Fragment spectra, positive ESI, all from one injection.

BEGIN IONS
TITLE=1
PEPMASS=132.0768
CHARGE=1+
68.0497 2
69.0448 8 C3H5N2+ (CH5NO2 lost)
72.0444 2
72.9372 11
86.0602 8
86.0713 55 C3H8N3+ (CH2O2 lost)
86.0964 4
87.0442 3
87.0553 20 C3H7N2O+ (CH3NO lost)
90.0550 75 C3H8NO2+ (CH2N2 lost)
90.9033 2
90.9476 7
108.9580 2
113.9638 8
114.0663 3 C4H8N3O+ (H2O lost)
114.0914 2
115.0502 39 C4H7N2O2+ (NH3 lost)
122.0193 3
132.0767 100 C4H10N3O2+ precursor
END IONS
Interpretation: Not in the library, but it fragments like Glycocyamine (N=C(N)NCC(=O)O) offset by +14.0157 = +CH2. That gives C4H9N3O2 ([M+H]+). Most simply one more CH2 (methylated form or homolog), position undetermined. The link is tentative. Eluted at 2.1 min.

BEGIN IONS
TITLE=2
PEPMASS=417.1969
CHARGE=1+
110.0712 23 C5H8N3+
156.0766 44 C6H10N3O2+
180.1020 8 C10H14NO2+
190.0974 13 C10H12N3O+
196.0969 6 C10H14NO3+
216.1233 10 C10H18NO4+
220.1083 17 C11H14N3O2+
226.1073 9 C11H16NO4+
234.0864 10
237.1345 6 C11H17N4O2+
255.1449 25 C11H19N4O3+
264.0971 8
265.1285 16
271.1548 7
299.1500 14 C16H19N4O2+
301.1648 8
333.1554 100
345.1550 31
363.1656 78 C17H23N4O5+ (3 H2O lost)
381.1764 31 C17H25N4O6+ (2 H2O lost)
399.1860 7 C17H27N4O7+ (H2O lost)
417.1976 6 C17H29N4O8+ precursor
END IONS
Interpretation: Ion C17H29N4O8+, likely [M+H]+ of C17H28N4O8; structure open. Likely class: Carboxylic acids and derivatives. (p = 0.96). Eluted at 2.1 min.
Structure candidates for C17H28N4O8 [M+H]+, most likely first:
  CC(C)C(NCC(=O)C(O)C(O)C(O)CO)C(=O)NC(Cc1cnc[nH]1)C(=O)O (in silico), p=9%
  CC(C)C(NCC1(O)OCC(O)C(O)C1O)C(=O)NC(Cc1cnc[nH]1)C(=O)O, p=8%
  CC(C)C(NCC1(O)OC(CO)C(O)C1O)C(=O)NC(Cc1cnc[nH]1)C(=O)O, p=6%
  other, p=77%

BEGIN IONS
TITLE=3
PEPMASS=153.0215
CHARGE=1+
62.9901 21 CH3OS+ (C3H6O3 lost)
65.0057 54 CH5OS+ (C3H4O3 lost)
71.0128 8 C3H3O2+ (CH6O2S lost)
89.0232 86 C3H5O3+ (CH4OS lost)
107.0161 100 C3H7O2S+ (CH2O2 lost)
135.0109 6 C4H7O3S+ (H2O lost)
153.0216 8 C4H9O4S+ precursor
END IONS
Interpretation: Ion C4H9O4S+, likely [M+H]+ of C4H8O4S; structure open. (p = 0.99). Eluted at 2.1 min.
Structure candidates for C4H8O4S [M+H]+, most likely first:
  2-hydroxy-3-methylsulfinylpropanoic acid, C[S+]([O-])CC(O)C(=O)O (in silico), p=20%
  3-Hydroxy-3-(methyl-sulphinyl)-propanoic acid, C[S+]([O-])C(O)CC(=O)O, p=5%
  other, p=75%

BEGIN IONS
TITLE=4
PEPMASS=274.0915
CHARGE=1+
60.0446 26 C2H6NO+
103.0388 15 C4H7O3+
121.0283 100 C7H5O2+
138.0549 10 C7H8NO2+
150.0550 16 C8H8NO2+
151.0389 21 C8H7O3+
154.0497 10 C7H8NO3+
159.0765 22
166.0499 17 C8H8NO3+
167.0338 89 C8H7O4+
172.0603 20 C7H10NO4+
178.0495 14 C9H8NO3+ (C2H8O4 lost)
179.0338 30 C9H7O4+ (C2H9NO3 lost)
182.0448 10 C8H8NO4+ (C3H8O3 lost)
184.0602 12 C8H10NO4+ (C3H6O3 lost)
196.0604 28 C9H10NO4+ (C2H6O3 lost)
197.0444 63 C9H9O5+ (C2H7NO2 lost)
214.0709 26 C9H12NO5+ (C2H4O2 lost)
215.0547 13 C9H11O6+ (C2H5NO lost)
232.0815 19 C9H14NO6+ (C2H2O lost)
256.0936 30
274.0912 49 C11H16NO7+ precursor
END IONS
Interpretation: Neutral formula C11H19NO9 ([M+H-2H2O]+); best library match N-acetylneuraminate, SMILES CC(=O)NC1C(O)CC(O)(C(=O)O)OC1C(O)C(O)CO. (Organooxygen compounds). Eluted at 2.1 min.

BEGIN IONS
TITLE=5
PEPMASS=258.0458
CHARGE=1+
74.0058 8 C2H4NS+
81.0004 10 CH5O2S+
84.0808 2
88.0391 3
114.0374 4
120.0113 100 C3H6NO2S+
137.0268 5 C4H9O3S+
160.0427 10 C6H10NO2S+ (CH6O3S lost)
168.9986 12 C4H9O3S2+ (C3H7NO2 lost)
194.0303 21 C6H12NO2S2+ (CH2O2 + H2O lost)
195.0143 4
212.0409 2
223.0084 6 C7H11O4S2+ (H2O + NH3 lost)
240.0355 27 C7H14NO4S2+ (H2O lost)
241.0195 19 C7H13O5S2+ (NH3 lost)
258.0462 20 C7H16NO5S2+ precursor
END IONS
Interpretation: Ion C7H16NO5S2+, likely [M+H]+ of C7H15NO5S2; structure open. Likely class: Carboxylic acids and derivatives. (p = 1.00). Eluted at 2.1 min.

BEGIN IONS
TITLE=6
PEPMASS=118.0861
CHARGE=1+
55.0545 18 C4H7+ (CH5NO2 lost)
55.9347 1
56.0498 16 C3H6N+ (C2H6O2 lost)
58.0654 7 C3H8N+ (C2H4O2 lost)
59.0493 4 C3H7O+ (C2H5NO lost)
59.0732 7
72.0556 3
72.0808 10 C4H10N+ (CH2O2 lost)
72.9372 2
74.0237 8
76.0393 3
76.9331 1
82.0651 2 C5H8N+ (2 H2O lost)
83.0490 7 C5H7O+ (H2O + NH3 lost)
90.9477 2
100.0244 1
100.0756 12 C5H10NO+ (H2O lost)
100.1121 1
101.0349 1
101.0597 38 C5H9O2+ (NH3 lost)
101.0835 1
118.0862 100 C5H12NO2+ precursor
END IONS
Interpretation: [M+H]+ of C5H11NO2. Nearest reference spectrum 5-aminopentanoate, NCCCCC(=O)O; the fit is partial, so an isomer is as likely. Could also be 3-Amino-2,2-dimethylpropanoic acid (CC(C)(CN)C(=O)O). (Organic acids and derivatives / Carboxylic acids and derivatives). Eluted at 2.1 min.

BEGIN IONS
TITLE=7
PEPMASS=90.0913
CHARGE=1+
58.0654 100 C3H8N+ (CH4O lost)
71.9294 2
72.0808 20 C4H10N+ (H2O lost)
72.9372 4
73.0886 30
90.0913 49 C4H12NO+ precursor
END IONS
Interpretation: Ion C4H12NO+, likely [M+H]+ of C4H11NO; structure open. (p = 0.95). Eluted at 2.1 min.
Structure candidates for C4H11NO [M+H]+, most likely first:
  Diethylhydroxylamine, CCN(O)CC, p=23%
  other, p=77%

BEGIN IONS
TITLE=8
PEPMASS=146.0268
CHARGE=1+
58.9952 14 C2H3S+ (C3H5NO2 lost)
72.0445 2
74.0237 12 C2H4NO2+ (C3H4S lost)
82.0651 3
86.9899 12 C3H3OS+ (C2H5NO lost)
100.0215 100 C4H6NS+ (CH2O2 lost)
100.0756 20
105.0005 22 C3H5O2S+ (C2H3N lost)
118.0499 3
128.0706 6
146.0270 49 C5H8NO2S+ precursor
END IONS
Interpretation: Ion formula C5H8NO2S+; adduct and structure open. May be an in-source fragment. (p = 1.00). Eluted at 2.1 min.

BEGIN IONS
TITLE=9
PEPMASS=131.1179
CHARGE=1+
60.0446 2
72.0444 12 C3H6NO+ (C3H9N lost)
72.0808 46 C4H10N+ (piece *CCCCN)
114.0913 100 C6H12NO+ (NH3 lost)
131.1178 21 C6H15N2O+ precursor
END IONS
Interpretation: C6H14N2O, seen as [M+H]+; assigned to N-acetylputrescine, CC(=O)NCCCCN. Likely class: Carboximidic acids and derivatives. (p = 1.00). Eluted at 2.1 min.
Structure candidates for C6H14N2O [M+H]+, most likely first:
  N-acetylputrescine, CC(=O)NCCCCN, p=100%
  other, p=0%

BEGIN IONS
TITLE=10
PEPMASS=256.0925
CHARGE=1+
70.0290 2
96.0682 3
109.0761 37 C6H9N2+
121.0283 5 C7H5O2+
126.1027 4 C6H12N3+
127.0506 5 C5H7N2O2+
153.0659 8 C7H9N2O2+
157.0803 2
159.0760 2
168.1133 14 C8H14N3O+ (C2O4 lost)
170.0925 10 C7H12N3O2+ (C3H2O3 lost)
194.0926 7 C9H12N3O2+ (CH2O3 lost)
210.0874 9 C9H12N3O3+ (CH2O2 lost)
212.1029 100 C9H14N3O3+ (CO2 lost)
256.0927 54 C10H14N3O5+ precursor
END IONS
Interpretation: The ion is best explained as C10H14N3O5+. Eluted at 2.1 min.

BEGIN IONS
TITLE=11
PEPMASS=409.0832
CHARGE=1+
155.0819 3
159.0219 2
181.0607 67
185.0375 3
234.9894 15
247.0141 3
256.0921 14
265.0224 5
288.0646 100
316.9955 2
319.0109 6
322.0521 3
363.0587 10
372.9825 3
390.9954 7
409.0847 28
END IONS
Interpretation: Not annotated. Eluted at 2.2 min.

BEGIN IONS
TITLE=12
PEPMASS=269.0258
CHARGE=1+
74.0059 32 C2H4NS+
84.0808 9 C5H10N+
117.9956 5 C3H4NO2S+
120.0113 45 C3H6NO2S+
122.0270 6 C3H8NO2S+
130.0862 17 C6H12NO2+
148.0062 100 C4H6NO3S+
150.0219 4
151.9832 9 C3H6NO2S2+
153.9988 7 C3H8NO2S2+
161.9672 4 C4H4NO2S2+
177.9987 18 C5H8NO2S2+ (C2H5NO3 lost)
179.9783 17 C4H6NO3S2+ (C3H7NO2 lost)
195.0260 2
205.9941 3
223.0204 34 C6H11N2O3S2+ (CH2O2 lost)
241.0309 6 C6H13N2O4S2+ (CO lost)
269.0258 33 C7H13N2O5S2+ precursor
END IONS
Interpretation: Ion C7H13N2O5S2+, likely [M+H]+ of C7H12N2O5S2; structure open. Likely class: Carboxylic acids and derivatives. (p = 0.99). Eluted at 2.2 min.
Structure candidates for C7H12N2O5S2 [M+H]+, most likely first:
  NC(CSSCC(NC=O)C(=O)O)C(=O)O (in silico), p=16%
  other, p=84%

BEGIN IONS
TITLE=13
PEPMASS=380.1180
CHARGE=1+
84.0444 3
98.0600 4
126.0549 27 C6H8NO2+
138.0549 100 C7H8NO2+
141.0181 2
144.0655 18 C6H10NO3+
168.0654 45 C8H10NO3+
186.0760 43 C8H12NO4+
204.0865 46 C8H14NO5+
380.1180 14 C14H22NO11+ precursor
END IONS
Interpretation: Ion formula C14H22NO11+; adduct and structure open. (p = 0.99). Eluted at 2.2 min.

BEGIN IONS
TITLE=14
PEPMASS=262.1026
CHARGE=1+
70.0288 26 C3H4NO+
74.0235 6 C2H4NO2+
84.0443 5 C4H6NO+
90.0549 43 C3H8NO2+
99.0552 4 C4H7N2O+
100.0392 9 C4H6NO2+
101.0708 8 C4H9N2O+
117.0658 4 C4H9N2O2+
127.0501 43 C5H7N2O2+
128.0341 5 C5H6NO3+
129.0659 5 C5H9N2O2+
145.0607 79 C5H9N2O3+
147.0763 53 C5H11N2O3+
155.0449 6 C6H7N2O3+
173.0556 100 C6H9N2O4+ (C3H7NO2 lost)
198.0871 48 C8H12N3O3+ (CH2O2 + H2O lost)
201.9559 4
216.0976 7 C8H14N3O4+ (CH2O2 lost)
226.0818 13 C9H12N3O4+ (2 H2O lost)
234.0013 4
244.0927 15 C9H14N3O5+ (H2O lost)
262.1028 12 C9H16N3O6+ precursor
END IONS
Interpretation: Ion C9H16N3O6+, likely [M+H]+ of C9H15N3O6; structure open. (p = 0.99). Eluted at 2.2 min.
Structure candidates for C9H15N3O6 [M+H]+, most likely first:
  CC(NC(=O)CNC(=O)CC(N)C(=O)O)C(=O)O (in silico), p=7%
  Asp-Gly-Ala, CC(NC(=O)CNC(=O)C(N)CC(=O)O)C(=O)O, p=5%
  other, p=88%

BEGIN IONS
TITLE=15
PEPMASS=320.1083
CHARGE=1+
70.0287 13 C3H4NO+
84.0443 13 C4H6NO+
99.0551 4 C4H7N2O+
100.0391 4
102.0549 26 C4H8NO2+
127.0501 38 C5H7N2O2+
128.0342 3
130.0498 24 C5H8NO3+
145.0607 32 C5H9N2O3+
148.0603 100 C5H10NO4+
155.0451 6 C6H7N2O3+
159.0765 6 C6H11N2O3+
170.0446 13 C7H8NO4+
173.0556 41 C6H9N2O4+
187.0712 16 C7H11N2O4+
205.0817 32 C7H13N2O5+
238.0822 20 C10H12N3O4+ (CH6O4 lost)
256.0925 24 C10H14N3O5+ (CH2O2 + H2O lost)
274.1026 4 C10H16N3O6+ (CH2O2 lost)
284.0872 15 C11H14N3O6+ (2 H2O lost)
302.0978 13 C11H16N3O7+ (H2O lost)
320.1057 16 C11H18N3O8+ precursor
END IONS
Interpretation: Ion C11H18N3O8+, likely [M+H]+ of C11H17N3O8; structure open. (p = 1.00). Eluted at 2.2 min.
Structure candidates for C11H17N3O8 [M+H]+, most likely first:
  Asp-Gly-Glu, NC(CC(=O)O)C(=O)NCC(=O)NC(CCC(=O)O)C(=O)O, p=26%
  NC(CC(=O)NCC(=O)NC(CCC(=O)O)C(=O)O)C(=O)O (in silico), p=4%
  other, p=70%

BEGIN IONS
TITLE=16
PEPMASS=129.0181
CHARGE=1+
55.0181 18 C3H3O+ (C2H2O3 lost)
55.9347 4
57.0338 7 C3H5O+ (C2O3 lost)
73.0284 7 C3H5O2+ (C2O2 lost)
83.0127 100 C4H3O2+ (CH2O2 lost)
83.0603 7
85.0283 3
101.0233 21 C4H5O3+ (CO lost)
111.0077 3
111.0441 2
129.0182 9 C5H5O4+ precursor
END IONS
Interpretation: Ion formula C5H5O4+; adduct and structure open. (p = 1.00). Eluted at 2.2 min.

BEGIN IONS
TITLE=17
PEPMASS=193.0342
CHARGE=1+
56.0005 3
83.0128 15 C4H3O2+
88.0393 6
92.0787 5
101.0234 100 C4H5O3+ (C2H4O4 lost)
120.0439 6
129.0181 49 C5H5O4+ (CH2O2 + H2O lost)
132.9587 4
133.1003 4
146.0268 7
147.0306 41
157.0129 23 C6H5O5+ (2 H2O lost)
174.9709 4
174.9909 6
175.0235 12 C6H7O6+ (H2O lost)
175.0899 4
193.0356 10 C6H9O7+ precursor
END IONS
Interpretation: Ion C6H9O7+, likely [M+H]+ of C6H8O7; structure open. Likely class: Carboxylic acids and derivatives. (p = 0.96). Eluted at 2.2 min.
Structure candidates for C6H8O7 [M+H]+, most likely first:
  3-hydroxypropane-1,1,3-tricarboxylic acid, O=C(O)C(O)CC(C(=O)O)C(=O)O, p=12%
  Isocitric acid, O=C(O)CC(C(=O)O)C(O)C(=O)O, p=12%
  2-(formyloxymethyl)-3-hydroxybutanedioic acid, O=COCC(C(=O)O)C(O)C(=O)O, p=7%
  Citric acid, O=C(O)CC(O)(CC(=O)O)C(=O)O, p=7%
  5-dehydro-4-deoxy-glucaric acid, O=C(O)C(=O)CC(O)C(O)C(=O)O, p=6%
  other, p=56%

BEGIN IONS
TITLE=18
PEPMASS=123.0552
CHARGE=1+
54.0341 4 C3H4N+ (C3H3NO lost)
55.0181 2 C3H3O+ (C3H4N2 lost)
61.0108 1
67.0543 5 C5H7+ (CN2O lost)
68.0496 1 C4H6N+ (C2HNO lost)
77.0052 1
77.0250 1
78.9848 2
79.0542 5
80.0494 3 C5H6N+ (HNCO lost)
81.0699 4
92.0800 1
95.0492 10
95.0603 14 C5H7N2+ (CO lost)
95.0855 1
96.0444 3 C5H6NO+ (HCN lost)
103.9621 1
105.0021 1
105.0335 1
123.0552 100 C6H7N2O+ precursor
END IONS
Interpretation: Ion C6H7N2O+, likely [M+H]+ of C6H6N2O; structure open. Likely class: Pyridines and derivatives. (p = 0.94). Eluted at 2.2 min.
Structure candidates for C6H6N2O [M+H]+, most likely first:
  Nicotinamide, NC(=O)c1cccnc1, p=6%
  Isonicotinamide, NC(=O)c1ccncc1, p=6%
  other, p=88%

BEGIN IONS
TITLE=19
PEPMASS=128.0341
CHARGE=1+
54.0342 7 C3H4N+ (C2H2O3 lost)
55.0181 4
56.0498 28 C3H6N+ (C2O3 lost)
57.0450 5
72.0444 17 C3H6NO+ (C2O2 lost)
82.0287 100 C4H4NO+ (CH2O2 lost)
82.0651 9
84.0443 16 C4H6NO+ (CO2 lost)
100.0392 33 C4H6NO2+ (CO lost)
128.0342 42 C5H6NO3+ precursor
END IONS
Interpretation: Ion formula C5H6NO3+; adduct and structure open. (p = 0.99). Eluted at 2.3 min.

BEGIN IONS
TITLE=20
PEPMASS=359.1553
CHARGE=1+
86.0600 31 C4H8NO+
129.1021 3
143.0815 97 C6H11N2O2+
171.0764 100 C7H11N2O3+
189.0870 50 C7H13N2O4+
284.1249 7
302.1343 17 C12H20N3O6+ (C2H3NO lost)
359.1563 24 C14H23N4O7+ precursor
END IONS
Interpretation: Ion C14H23N4O7+, likely [M+H]+ of C14H22N4O7; structure open. Likely class: Carboxylic acids and derivatives. (p = 1.00). Eluted at 2.3 min.
Structure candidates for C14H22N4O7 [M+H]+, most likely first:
  NCC(=O)N1CC(O)CC1C(=O)N1CC(O)CC1C(=O)NCC(=O)O (in silico), p=17%
  other, p=83%

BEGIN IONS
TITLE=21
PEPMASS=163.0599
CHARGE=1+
61.0109 4
65.0388 4 C5H5+ (CH6O5 lost)
69.0336 100 C4H5O+ (C2H6O4 lost)
74.9900 5
75.0262 3
81.0334 11 C5H5O+ (CH6O4 lost)
82.0412 8
83.0490 3
85.0283 4
87.0263 13
91.0573 7
97.0284 10 C5H5O2+ (CH6O3 lost)
99.0262 4
99.0440 23 C5H7O2+ (CH2O2 + H2O lost)
100.0516 4
103.0211 12
115.0212 14
117.0368 3
117.0543 3
127.0210 6
133.0320 3
145.0317 30
END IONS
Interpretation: Ion formula C6H11O5+; adduct and structure open. (p = 1.00). Eluted at 2.3 min.

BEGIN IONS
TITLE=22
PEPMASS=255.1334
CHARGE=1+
84.0808 70 C5H10N+
110.0713 7
126.0547 2
128.0708 8 C6H10NO2+
130.0863 100 C6H12NO2+
156.0767 13
164.1073 3
176.1066 2
192.1019 19 C11H14NO2+ (CH5NO2 lost)
209.1031 2
226.9665 3
237.0844 3
237.1228 4 C12H17N2O3+ (H2O lost)
255.1333 55 C12H19N2O4+ precursor
END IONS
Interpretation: Ion C12H19N2O4+, likely [M+H]+ of C12H18N2O4; structure open. Likely class: Carboxylic acids and derivatives. (p = 0.95). Eluted at 2.3 min.
Structure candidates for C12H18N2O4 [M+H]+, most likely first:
  Furosine, NC(CCCCNCC(=O)c1ccco1)C(=O)O, p=19%
  other, p=81%

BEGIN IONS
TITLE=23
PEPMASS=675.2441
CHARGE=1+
60.0446 2
126.0549 13 C6H8NO2+
138.0550 32 C7H8NO2+
144.0654 2 C6H10NO3+
167.0338 8 C8H7O4+
168.0654 34 C8H10NO3+
179.0341 3 C9H7O4+
186.0762 22 C8H12NO4+
197.0446 5 C9H9O5+
204.0866 100 C8H14NO5+
215.0546 3 C9H11O6+
222.0971 31 C8H16NO6+
232.0820 2 C9H14NO6+
256.0807 4 C11H14NO6+
274.0918 37 C11H16NO7+
292.1027 10 C11H18NO8+
366.1390 19 C14H24NO10+
384.1505 3 C14H26NO11+
END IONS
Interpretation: Putatively 3'-SLN (C25H42N2O19, [M+H]+): CC(=O)NC1C(O)OC(CO)C(OC2OC(CO)C(O)C(OC3(C(=O)O)CC(O)C(NC(C)=O)C(C(O)C(O)CO)O3)C2O)C1O Ambiguous: 6'-SLN (CC(=O)NC1C(O)OC(CO)C(OC2OC(COC3(C(=O)O)CC(O)C(NC(C)=O)C(C(O)C(O)CO)O3)C(O)C(O)C2O)C1O) fits too. Eluted at 2.3 min.

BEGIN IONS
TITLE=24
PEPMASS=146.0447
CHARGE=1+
55.0182 3
56.0498 4 C3H6N+ (C2H2O4 lost)
58.9953 7
60.0811 3
72.0444 13 C3H6NO+ (C2H2O3 lost)
82.0288 19 C4H4NO+ (CH2O2 + H2O lost)
82.0651 4
84.0445 3
86.9899 6
87.0441 42 C4H7O2+ (CHNO2 lost)
100.0215 51
100.0393 44 C4H6NO2+ (CH2O2 lost)
100.0757 33
101.0235 3
105.0004 12
110.0964 2
128.0342 100 C5H6NO3+ (H2O lost)
128.0709 3
128.1068 6
146.0436 4 C5H8NO4+ precursor
END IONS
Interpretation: Ion formula C5H8NO4+; adduct and structure open. (p = 1.00). Eluted at 2.3 min.

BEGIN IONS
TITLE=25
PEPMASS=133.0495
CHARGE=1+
55.0182 8 C3H3O+ (C2H6O3 lost)
57.0337 10 C3H5O+ (C2H4O3 lost)
69.0336 76 C4H5O+ (CH2O2 + H2O lost)
71.0128 21 C3H3O2+ (C2H6O2 lost)
72.9371 15
73.0284 37 C3H5O2+ (C2H4O2 lost)
73.0470 17
74.0236 9
87.0440 15 C4H7O2+ (CH2O2 lost)
87.0634 13
87.0997 22
88.0216 15
88.0474 17
89.0234 7
90.9476 15
91.0575 75
92.0523 9
97.0284 100 C5H5O2+ (2 H2O lost)
105.0698 12
115.0584 10
115.0947 10
133.0497 12 C5H9O4+ precursor
END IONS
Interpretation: Ion formula C5H9O4+; adduct and structure open. (p = 0.99). Eluted at 2.3 min.

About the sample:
Sample origin: Homo sapiens
Method: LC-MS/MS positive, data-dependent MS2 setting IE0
Treatment: smokers
Material: urine
Project: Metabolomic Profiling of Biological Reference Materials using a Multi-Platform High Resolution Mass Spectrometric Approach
